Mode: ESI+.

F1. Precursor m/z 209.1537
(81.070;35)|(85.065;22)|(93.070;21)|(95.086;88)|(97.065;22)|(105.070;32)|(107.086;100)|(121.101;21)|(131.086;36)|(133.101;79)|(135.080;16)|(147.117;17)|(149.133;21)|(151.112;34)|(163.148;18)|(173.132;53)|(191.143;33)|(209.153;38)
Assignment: The ion is C13H21O2+. Eluted at 9.1 min.
Annotated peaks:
  81.070 = C6H9+
  85.065 = C5H9O+
  93.070 = C7H9+
  95.086 = C7H11+
  97.065 = C6H9O+
  105.070 = C8H9+
  107.086 = C8H11+
  121.101 = C9H13+ (loss of C4H8O2)
  131.086 = C10H11+ (loss of C3H10O2)
  133.101 = C10H13+ (loss of C3H8O2)
  135.080 = C9H11O+ (loss of C4H10O)
  147.117 = C11H15+ (loss of C2H6O2)
  149.133 = C11H17+ (loss of C2H4O2)
  151.112 = C10H15O+ (loss of C3H6O)
  163.148 = C12H19+ (loss of CH2O2)
  173.132 = C13H17+ (loss of 2 H2O)
  191.143 = C13H19O+ (loss of H2O)
  209.153 = precursor

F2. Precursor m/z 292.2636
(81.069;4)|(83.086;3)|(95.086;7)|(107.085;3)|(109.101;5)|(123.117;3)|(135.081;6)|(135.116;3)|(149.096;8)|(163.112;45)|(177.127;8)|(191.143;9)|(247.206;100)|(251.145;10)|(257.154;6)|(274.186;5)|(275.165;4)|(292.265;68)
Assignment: The ion is C19H34NO+. Likely class: Benzene and substituted derivatives. Eluted at 9.0 min.
Annotated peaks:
  81.069 = C6H9+
  95.086 = C7H11+
  109.101 = C8H13+
  135.081 = C9H11O+
  149.096 = C10H13O+
  163.112 = C11H15O+
  177.127 = C12H17O+
  191.143 = C13H19O+
  247.206 = C17H27O+ (loss of C2H7N)
  292.265 = precursor

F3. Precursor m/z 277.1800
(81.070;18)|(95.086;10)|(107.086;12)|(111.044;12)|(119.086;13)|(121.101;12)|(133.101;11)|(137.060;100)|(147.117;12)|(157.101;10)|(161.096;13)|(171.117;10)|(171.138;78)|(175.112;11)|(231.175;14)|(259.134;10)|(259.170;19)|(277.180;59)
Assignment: The ion is C17H25O3+. Eluted at 9.0 min.
Annotated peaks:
  81.070 = C6H9+
  95.086 = C7H11+
  107.086 = C8H11+
  111.044 = C6H7O2+
  119.086 = C9H11+
  121.101 = C9H13+
  133.101 = C10H13+
  137.060 = C8H9O2+
  147.117 = C11H15+
  157.101 = C12H13+
  161.096 = C11H13O+
  171.117 = C13H15+
  171.138 = C10H19O2+
  175.112 = C12H15O+
  231.175 = C16H23O+ (loss of CH2O2)
  259.170 = C17H23O2+ (loss of H2O)
  277.180 = precursor

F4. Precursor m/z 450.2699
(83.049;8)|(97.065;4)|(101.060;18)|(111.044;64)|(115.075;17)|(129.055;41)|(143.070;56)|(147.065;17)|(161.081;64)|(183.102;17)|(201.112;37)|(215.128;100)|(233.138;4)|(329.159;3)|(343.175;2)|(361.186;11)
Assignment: C21H40NO9+; most likely C21H36O9 as [M+NH4]+. No structure assigned. Eluted at 9.1 min.
Annotated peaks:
  83.049 = C5H7O+
  97.065 = C6H9O+
  101.060 = C5H9O2+
  111.044 = C6H7O2+
  115.075 = C6H11O2+
  129.055 = C6H9O3+
  143.070 = C7H11O3+
  147.065 = C6H11O4+
  161.081 = C7H13O4+
  183.102 = C10H15O3+
  201.112 = C10H17O4+
  215.128 = C11H19O4+
  361.186 = C17H29O8+ (loss of C4H11NO)

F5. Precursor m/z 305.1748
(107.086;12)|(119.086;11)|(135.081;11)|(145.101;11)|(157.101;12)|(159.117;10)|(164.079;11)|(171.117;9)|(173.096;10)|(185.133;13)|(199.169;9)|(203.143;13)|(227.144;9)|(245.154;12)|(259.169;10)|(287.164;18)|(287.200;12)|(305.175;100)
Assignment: The ion is C18H25O4+. Eluted at 9.0 min.
Annotated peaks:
  107.086 = C8H11+
  119.086 = C9H11+
  135.081 = C9H11O+
  145.101 = C11H13+
  157.101 = C12H13+
  159.117 = C12H15+
  171.117 = C13H15+
  173.096 = C12H13O+
  185.133 = C14H17+
  203.143 = C14H19O+
  227.144 = C16H19O+ (loss of C2H6O3)
  245.154 = C16H21O2+ (loss of C2H4O2)
  259.169 = C17H23O2+ (loss of CH2O2)
  287.164 = C18H23O3+ (loss of H2O)
  305.175 = precursor

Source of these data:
Source given for the study: environmental samples
Mass spectrometer: Q Exactive
Study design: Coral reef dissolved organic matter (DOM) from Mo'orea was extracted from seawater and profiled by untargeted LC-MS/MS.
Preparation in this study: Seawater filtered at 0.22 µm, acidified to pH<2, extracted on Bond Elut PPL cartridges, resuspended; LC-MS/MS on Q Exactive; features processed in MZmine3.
Setting: coral reef, Mo'orea
Material: seawater DOM (PPL extract)
Method: Q Exactive LC-MS/MS, PPL extract
Study: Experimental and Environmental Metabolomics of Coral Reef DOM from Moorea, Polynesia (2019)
